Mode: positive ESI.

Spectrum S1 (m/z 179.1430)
67.0546 71 C5H7+ (C7H12O lost)
79.0544 52 C6H7+ (C6H12O lost)
81.0701 80 C6H9+ (C6H10O lost)
83.0493 31 C5H7O+ (C7H12 lost)
91.0543 37 C7H7+ (C5H12O lost)
93.0699 39 C7H9+ (C5H10O lost)
95.0855 73 C7H11+ (C5H8O lost)
97.0648 35 C6H9O+ (C6H10 lost)
119.0855 38 C9H11+ (C3H8O lost)
179.1430 100 precursor
Identity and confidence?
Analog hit: FA 18:2 | [M+H-H2O]+ | delta -84.0939 | -C6H12. (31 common, 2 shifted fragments) Ion formula C12H19O+. Elutes at 7.5 min.

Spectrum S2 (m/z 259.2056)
105.0699 29 C8H9+ (C10H18O lost)
117.0699 19 C9H9+ (C9H18O lost)
131.0855 17 C10H11+ (C8H16O lost)
143.0855 17 C11H11+ (C7H16O lost)
145.1011 31 C11H13+ (C7H14O lost)
159.1169 20 C12H15+ (C6H12O lost)
161.1325 17 C12H17+ (C6H10O lost)
189.1273 82 C13H17O+ (C5H10 lost)
241.1951 20 C18H25+ (H2O lost)
259.2057 100 precursor
What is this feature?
Composition C18H27O+; not identified further. Confidence 1.00. Elutes at 7.5 min.

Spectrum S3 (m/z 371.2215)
69.0702 17 C5H9+
97.0648 10 C6H9O+
163.0751 11 C10H11O2+
205.0859 100 C12H13O3+ (C11H18O lost)
217.0860 9 C13H13O3+ (C10H18O lost)
247.0964 36 C14H15O4+ (C9H16 lost)
273.1481 8 C17H21O3+ (C6H10O lost)
303.1592 9 C18H23O4+ (C5H8 lost)
329.2108 11 C21H29O3+ (C2H2O lost)
371.2200 10 precursor
Best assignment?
Composition C23H31O4+; not identified further. Confidence 0.99. Elutes at 7.5 min.

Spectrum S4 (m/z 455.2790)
69.0702 56 C5H9+
81.0701 32 C6H9+
85.0285 49 C4H5O2+
95.0855 41 C7H11+
107.0855 35 C8H11+
123.1167 30
135.1167 100
205.0859 29 C12H13O3+
285.1847 39 C19H25O2+ (C9H14O3 lost)
455.2787 48 precursor
Annotation?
Composition C28H39O5+; not identified further. Another ion of the same compound would help confirm this. Confidence 0.96. Elutes at 7.5 min.

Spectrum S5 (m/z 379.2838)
57.0704 22 C4H9+
81.0700 21 C6H9+
95.0855 20 C7H11+
98.0601 23
137.0597 33 C8H9O2+
319.2632 20 C21H35O2+ (C2H4O2 lost)
347.2580 100 C22H35O3+ (CH4O lost)
351.2897 39 C22H39O3+ (CO lost)
361.2739 20 C23H37O3+ (H2O lost)
379.2842 100 precursor
Identity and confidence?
Composition C23H39O4+; not identified further. Confidence 0.99. Elutes at 7.5 min.

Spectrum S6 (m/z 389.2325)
69.0702 31 C5H9+
85.0286 59 C4H5O2+
197.0444 21 C9H9O5+ (C14H24 lost)
265.1069 29 C14H17O5+ (C9H16 lost)
273.1485 23 C17H21O3+ (C6H12O2 lost)
291.1591 93 C17H23O4+ (C6H10O lost)
315.1596 18 C19H23O4+ (C4H10O lost)
333.1696 100 C19H25O5+ (C4H8 lost)
347.2221 33 C21H31O4+ (C2H2O lost)
389.2311 57 precursor
Which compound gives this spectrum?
Composition C23H33O5+; not identified further. Confidence 0.98. Elutes at 7.5 min.

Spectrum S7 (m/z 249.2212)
67.0546 35 C5H7+ (C12H22O lost)
69.0702 36 C5H9+ (C12H20O lost)
81.0337 48 C5H5O+ (C12H24 lost)
81.0701 41 C6H9+ (C11H20O lost)
93.0699 21 C7H9+ (C10H20O lost)
95.0491 39 C6H7O+ (C11H22 lost)
95.0855 27 C7H11+ (C10H18O lost)
109.1012 21 C8H13+ (C9H16O lost)
151.1118 55 C10H15O+ (C7H14 lost)
249.2213 100 precursor
Best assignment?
Composition C17H29O+; not identified further. Confidence 1.00. Elutes at 7.6 min.

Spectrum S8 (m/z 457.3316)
69.0702 37 C5H9+
81.0701 37 C6H9+
95.0856 50 C7H11+
107.0856 26 C8H11+
109.0648 35 C7H9O+
109.1012 31 C8H13+
135.0441 100 C8H7O2+
147.1168 27
153.0546 25 C8H9O3+
249.1124 24 C14H17O4+
Which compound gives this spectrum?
Composition C29H45O4+; not identified further. Confidence 0.99. Elutes at 7.6 min.

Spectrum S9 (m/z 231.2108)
81.0701 22 C6H9+ (C11H18 lost)
93.0700 27 C7H9+ (C10H18 lost)
95.0855 21 C7H11+ (C10H16 lost)
105.0699 18 C8H9+ (C9H18 lost)
119.0855 20 C9H11+ (C8H16 lost)
133.1012 28
147.1169 28
149.1325 19 C11H17+ (C6H10 lost)
161.1325 28 C12H17+ (C5H10 lost)
231.2108 100 precursor
What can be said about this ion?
Composition C17H27+; not identified further. Confidence 1.00. Elutes at 7.6 min.

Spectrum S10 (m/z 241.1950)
117.0699 8 C9H9+ (C9H16 lost)
129.0698 11 C10H9+ (C8H16 lost)
131.0855 9 C10H11+ (C8H14 lost)
143.0855 12 C11H11+ (C7H14 lost)
157.1012 15 C12H13+ (C6H12 lost)
171.1169 21 C13H15+ (C5H10 lost)
173.1326 17 C13H17+ (C5H8 lost)
185.1325 22 C14H17+ (C4H8 lost)
199.1481 17 C15H19+ (C3H6 lost)
241.1951 100 precursor
Which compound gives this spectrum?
Composition C18H25+; not identified further. Confidence 0.99. Elutes at 7.6 min.

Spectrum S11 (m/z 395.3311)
57.0704 19 C4H9+
69.0702 100 C5H9+
81.0700 11 C6H9+
83.0857 33 C6H11+
125.1325 11 C9H17+
251.1795 13 C19H23+ (C9H20O lost)
293.2262 11 C22H29+ (C6H14O lost)
311.2369 12 C22H31O+ (C6H12 lost)
377.3204 13 C28H41+ (H2O lost)
395.3298 32 precursor
What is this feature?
Ion C28H43O+, likely [M+H]+ of C28H42O; structure open. Likely class: Steroids and steroid derivatives. Confidence 0.77. Elutes at 7.6 min.
Possible structures (probability): CC(C)C(C)C=CC(C)C1CC=C2C3=C(CCC21C)C1(C)CCC(O)CC1=CC3 as [M+H]+ 21%; Cerevisterol, CC(C)C(C)C=CC(C)C1CCC2C3=CC(O)C4(O)CC(O)CCC4(C)C3CCC21C as [M+H-2H2O]+ 14%; not listed 65%

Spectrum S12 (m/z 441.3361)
69.0702 21 C5H9+
81.0701 14 C6H9+
83.0857 19 C6H11+
95.0856 15 C7H11+
107.0855 10 C8H11+
109.1013 13 C8H13+
121.1012 9
147.1169 8
301.1802 9 C19H25O3+ (C10H20 lost)
441.3372 100 precursor
Identity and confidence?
Composition C29H45O3+; not identified further. Confidence 0.99. Elutes at 7.6 min.

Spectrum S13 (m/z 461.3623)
69.0338 14 C4H5O+
81.0701 9 C6H9+
95.0855 9 C7H11+
109.0649 7 C7H9O+
135.1167 7
153.0910 100 C9H13O2+
179.1068 7 C11H15O2+
269.0785 19
415.3572 22 C28H47O2+ (CH2O2 lost)
443.3525 8 C29H47O3+ (H2O lost)
Best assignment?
Composition C29H49O4+; not identified further. Confidence 0.99. Elutes at 7.7 min.

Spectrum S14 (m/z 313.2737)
57.0340 21 C3H5O+
57.0704 66 C4H9+
69.0703 16 C5H9+
71.0859 53 C5H11+
81.0701 20 C6H9+
83.0857 20 C6H11+
85.1013 35 C6H13+
95.0856 30 C7H11+
109.1012 17 C8H13+
313.2742 100 precursor
Annotation?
Composition C19H37O3+; not identified further. Confidence 1.00. Elutes at 7.7 min.

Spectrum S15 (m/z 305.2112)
81.0700 41 C6H9+
83.0857 37 C6H11+
93.0699 32 C7H9+
95.0856 100 C7H11+
105.0699 26 C8H9+
121.0648 38 C8H9O+ (C11H20O2 lost)
133.1011 51
161.0961 74 C11H13O+ (C8H16O2 lost)
273.1850 44 C18H25O2+ (CH4O lost)
305.2111 77 precursor
Which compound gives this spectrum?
Composition C19H29O3+; not identified further. Confidence 1.00. Elutes at 7.8 min.
Possible structures for C19H28O3 [M+H]+ (probability): CCC=CC=C1C(=O)C=CC1CCCCCCCC(=O)OC 19%; not listed 81%

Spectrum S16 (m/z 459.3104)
69.0702 59 C5H9+
81.0701 20 C6H9+
83.0857 26 C6H11+
93.0699 16 C7H9+
95.0855 24 C7H11+
107.0856 18 C8H11+
121.1013 17
149.1326 55 C11H17+
191.1067 21 C12H15O2+
315.2320 100 C21H31O2+ (C7H12O3 lost)
Annotation?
Composition C28H43O5+; not identified further. Likely class: Prenol lipids. Confidence 0.98. Elutes at 7.8 min.

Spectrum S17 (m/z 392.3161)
70.0655 6 C4H8N+
72.0811 23 C4H10N+
98.0601 30 C5H8NO+
113.0835 18
150.0914 16 C9H12NO+
152.1070 19 C9H14NO+
178.1225 6 C11H16NO+
180.1019 100 C10H14NO2+
332.2947 6 C22H38NO+ (C2H4O2 lost)
392.3156 32 precursor
Best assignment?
Ion C24H42NO3+, likely [M+H]+ of C24H41NO3; structure open. Confidence 0.72. Elutes at 7.8 min.

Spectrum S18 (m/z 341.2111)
69.0703 6 C5H9+
81.0701 6 C6H9+
95.0855 5 C7H11+
109.0648 13 C7H9O+
135.0439 5 C8H7O2+
153.0547 12 C8H9O3+ (C14H20 lost)
217.0860 5 C13H13O3+ (C9H16 lost)
257.1172 10 C16H17O3+ (C6H12 lost)
273.1486 10 C17H21O3+ (C5H8 lost)
341.2112 100 precursor
Best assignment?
Composition C22H29O3+; not identified further. Confidence 0.99. Elutes at 7.9 min.

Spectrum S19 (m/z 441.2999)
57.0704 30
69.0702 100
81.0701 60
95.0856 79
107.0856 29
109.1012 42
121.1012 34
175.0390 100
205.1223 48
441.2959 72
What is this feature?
Not annotated. Elutes at 7.9 min.

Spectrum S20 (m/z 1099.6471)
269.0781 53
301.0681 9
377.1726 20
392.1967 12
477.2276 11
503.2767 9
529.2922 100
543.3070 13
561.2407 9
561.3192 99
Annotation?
Unknown. Elutes at 8.0 min.

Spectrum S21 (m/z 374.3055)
69.0702 7 C5H9+
72.0811 39 C4H10N+
81.0700 6 C6H9+
83.0857 5 C6H11+
95.0855 6 C7H11+
98.0601 7 C5H8NO+
152.1070 17 C9H14NO+
275.2370 7 C19H31O+ (C5H9NO lost)
303.2318 5 C20H31O2+ (C4H9N lost)
374.3054 100 precursor
Annotation?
Composition C24H40NO2+; not identified further. Confidence 1.00. Elutes at 8.0 min.

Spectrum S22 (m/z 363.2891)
69.0702 7 C5H9+
81.0700 8 C6H9+
95.0856 9 C7H11+
109.1013 7 C8H13+
123.0804 31 C8H11O+
149.1324 5 C11H17+
179.1431 32 C12H19O+ (C11H20O2 lost)
307.2265 13 C19H31O3+ (C4H8 lost)
331.2628 8 C22H35O2+ (CH4O lost)
363.2893 100 precursor
What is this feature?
Ion C23H39O3+, likely [M+H]+ of C23H38O3; structure open. Confidence 0.72. Elutes at 8.1 min.
Possible structures for C23H38O3 [M+H]+ (probability): methyl 11-(3,4-dimethyl-5-pentylfuran-2-yl)undec-10-enoate, CCCCCc1oc(C=CCCCCCCCCC(=O)OC)c(C)c1C 29%; not listed 71%

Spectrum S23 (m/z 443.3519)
55.0548 12 C4H7+
57.0704 18 C4H9+
69.0703 25 C5H9+
81.0701 20 C6H9+
83.0857 76 C6H11+
95.0856 17 C7H11+
107.0854 12 C8H11+
109.1013 13 C8H13+
287.2006 100 C19H27O2+ (C10H20O lost)
443.3583 16
What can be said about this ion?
Ion C29H47O3+, likely [M+H]+ of C29H46O3; structure open. Likely class: Steroids and steroid derivatives. Confidence 0.88. Elutes at 8.1 min.

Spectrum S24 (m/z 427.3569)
69.0702 29 C5H9+
81.0700 8 C6H9+
83.0856 13 C6H11+
95.0855 8 C7H11+
97.1012 7 C7H13+
149.0961 8 C10H13O+
165.0910 100 C10H13O2+
177.0909 7 C11H13O2+
191.1065 8 C12H15O2+
205.1222 12 C13H17O2+
What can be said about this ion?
Composition C29H47O2+; not identified further. Likely class: Prenol lipids. Confidence 0.99. Elutes at 8.1 min.

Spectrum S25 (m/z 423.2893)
69.0703 72 C5H9+
81.0701 23 C6H9+
95.0856 46 C7H11+
109.1012 33 C8H13+
119.0856 27 C9H11+
121.1012 26
173.1326 26 C13H17+
293.1904 23 C21H25O+ (C7H14O2 lost)
363.2682 24 C26H35O+ (C2H4O2 lost)
423.2896 100 precursor
Which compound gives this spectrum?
Composition C28H39O3+; not identified further. Confidence 0.91. Elutes at 8.1 min.

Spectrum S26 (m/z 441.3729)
69.0702 19 C5H9+
81.0701 18 C6H9+
95.0856 37 C7H11+
107.0855 17 C8H11+
109.1012 31 C8H13+
121.1012 23
135.1168 16
177.1638 26 C13H21+
219.1744 100 C15H23O+
441.3730 34 precursor
Which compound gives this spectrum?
Ion C30H49O2+, likely [M+H]+ of C30H48O2; structure open. Confidence 0.93. Elutes at 8.2 min.

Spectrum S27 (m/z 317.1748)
69.0702 13 C5H9+
167.0340 2
175.0391 15 C10H7O3+ (C9H18O lost)
193.0496 100 C10H9O4+ (C9H16 lost)
195.0654 4
219.0651 2
249.1124 8 C14H17O4+ (C5H8 lost)
261.1123 6 C15H17O4+ (C4H8 lost)
317.1753 22 precursor
Which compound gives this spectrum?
Composition C19H25O4+; not identified further. Confidence 0.99. Elutes at 8.2 min.

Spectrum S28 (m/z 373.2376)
69.0702 8 C5H9+
95.0854 2
137.1328 2
175.0391 5 C10H7O3+ (C13H26O lost)
181.0497 9 C9H9O4+ (C14H24 lost)
193.0496 100 C10H9O4+ (C13H24 lost)
248.0985 2
249.1123 96 C14H17O4+ (C9H16 lost)
261.1127 3
317.1749 48 C19H25O4+ (C4H8 lost)
What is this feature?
Composition C23H33O4+; not identified further. Confidence 1.00. Elutes at 8.2 min.

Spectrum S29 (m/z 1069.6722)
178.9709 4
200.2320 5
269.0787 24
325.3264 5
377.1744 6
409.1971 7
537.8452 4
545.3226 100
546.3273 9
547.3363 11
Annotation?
No confident match or formula. Elutes at 8.3 min.

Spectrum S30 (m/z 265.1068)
151.0392 4
175.0391 13 C10H7O3+ (C4H10O2 lost)
181.0494 7 C9H9O4+ (C5H8O lost)
193.0496 100 C10H9O4+ (C4H8O lost)
205.0490 4 C11H9O4+ (C3H8O lost)
205.0853 4
223.0967 12 C12H15O4+ (C2H2O lost)
229.0859 7 C14H13O3+ (2 H2O lost)
247.0966 32 C14H15O4+ (H2O lost)
265.1071 49 precursor
Which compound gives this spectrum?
Composition C14H17O5+; not identified further. Confidence 0.98. Elutes at 8.3 min.

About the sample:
Source given for the study: environmental samples
Mass spectrometer: Q Exactive
Run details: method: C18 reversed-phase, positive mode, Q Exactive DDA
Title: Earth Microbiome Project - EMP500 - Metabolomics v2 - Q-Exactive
